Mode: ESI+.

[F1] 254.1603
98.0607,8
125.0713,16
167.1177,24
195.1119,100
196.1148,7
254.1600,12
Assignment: Composition C11H20N5O2+; not identified further. Class: Carboxylic acids and derivatives. RT 0.5 min.
Assigned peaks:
- 98.0607 = C5H8NO+ (loss of C6H12N4O)
- 125.0713 = C6H9N2O+ (loss of C5H11N3O)
- 167.1177 = C9H15N2O+ (loss of C2H5N3O)
- 195.1119 = C10H15N2O2+ (loss of CH5N3)
- 254.1600 = C11H20N5O2+ (precursor)

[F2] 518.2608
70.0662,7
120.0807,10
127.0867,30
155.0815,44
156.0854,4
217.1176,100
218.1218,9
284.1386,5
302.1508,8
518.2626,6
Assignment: C25H36N5O7+; most likely C25H35N5O7 as [M+H]+. No structure assigned. Class: Polypeptides. RT 2.6 min.
Assigned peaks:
- 70.0662 = C4H8N+
- 120.0807 = C8H10N+
- 127.0867 = C6H11N2O+
- 155.0815 = C7H11N2O2+
- 217.1176 = C9H17N2O4+
- 284.1386 = C16H18N3O2+
- 518.2626 = C25H36N5O7+ (precursor)
Possible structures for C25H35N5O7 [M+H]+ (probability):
- 19% CC(O)C(NC(=O)C1CCCN1C(=O)C(Cc1ccccc1)NC(=O)C1CCCN1C(=O)CN)C(=O)O (in silico)
- 3% CC(O)C(NC(=O)C(Cc1ccccc1)NC(=O)C1CCCN1C(=O)CN)C(=O)N1CCCC1C(=O)O (in silico)
- 78% none of these

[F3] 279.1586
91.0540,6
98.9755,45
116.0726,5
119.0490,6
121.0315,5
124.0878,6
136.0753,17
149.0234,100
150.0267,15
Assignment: C16H23O4+; most likely C16H22O4 as [M+H]+. No structure assigned. Class: Benzene and substituted derivatives. RT 0.8 min.
Assigned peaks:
- 91.0540 = C7H7+ (loss of C9H16O4)
- 119.0490 = C8H7O+ (loss of C8H16O3)
- 149.0234 = C8H5O3+ (loss of C8H18O)
Possible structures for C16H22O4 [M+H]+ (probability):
- 10% Dibutyl phthalate, CCCCOC(=O)c1ccccc1C(=O)OCCCC
- 5% 2-O-butan-2-yl 1-O-butyl benzene-1,2-dicarboxylate, CCCCOC(=O)c1ccccc1C(=O)OC(C)CC
- 85% none of these

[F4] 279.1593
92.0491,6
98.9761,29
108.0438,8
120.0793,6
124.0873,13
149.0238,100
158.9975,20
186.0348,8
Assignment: C16H23O4+; most likely C16H22O4 as [M+H]+. No structure assigned. Class: Benzene and substituted derivatives. RT 1.4 min.
Assigned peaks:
- 149.0238 = C8H5O3+ (loss of C8H18O)
Possible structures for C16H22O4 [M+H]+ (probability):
- 10% Dibutyl phthalate, CCCCOC(=O)c1ccccc1C(=O)OCCCC
- 4% Diisobutyl phthalate, CC(C)COC(=O)c1ccccc1C(=O)OCC(C)C
- 86% none of these

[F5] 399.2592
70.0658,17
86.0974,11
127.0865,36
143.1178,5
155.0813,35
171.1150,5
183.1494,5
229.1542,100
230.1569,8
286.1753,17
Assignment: C19H35N4O5+; most likely C19H34N4O5 as [M+H]+. No structure assigned. Class: Polypeptides. RT 2.8 min.
Assigned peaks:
- 70.0658 = C4H8N+
- 86.0974 = C5H12N+
- 127.0865 = C6H11N2O+
- 143.1178 = C7H15N2O+
- 155.0813 = C7H11N2O2+
- 183.1494 = C10H19N2O+
- 229.1542 = C11H21N2O3+ (loss of C8H14N2O2)
- 286.1753 = C13H24N3O4+ (loss of C6H11NO)
Possible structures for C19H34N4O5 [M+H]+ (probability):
- 4% CC(C)CC(N)C(=O)NCC(=O)N1CCCC1C(=O)NC(CC(C)C)C(=O)O (in silico)
- 3% CCC(C)C(NC(=O)C1CCCN1C(=O)CNC(=O)C(N)CC(C)C)C(=O)O (in silico)
- 3% CCC(C)C(N)C(=O)NCC(=O)N1CCCC1C(=O)NC(CC(C)C)C(=O)O (in silico)
- 90% none of these

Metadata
Acquired on: impact
Study design: Pseudomonas aeruginosa PAO1 was grown statically for 72 h in nine artificial sputum media formulations and LB to compare secondary metabolite production. Each medium had growth wells and cell-free control wells. A follow-up compared SCFM1 with SCFM1 plus porcine gastric mucin.
Medium: LB
Time: 72 h
Setting: static 24-well plate, 37 C
Run type: medium control
Dataset: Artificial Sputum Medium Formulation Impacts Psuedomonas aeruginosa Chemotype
Keywords: artificial sputum medium, ASM, Biofilm
Repository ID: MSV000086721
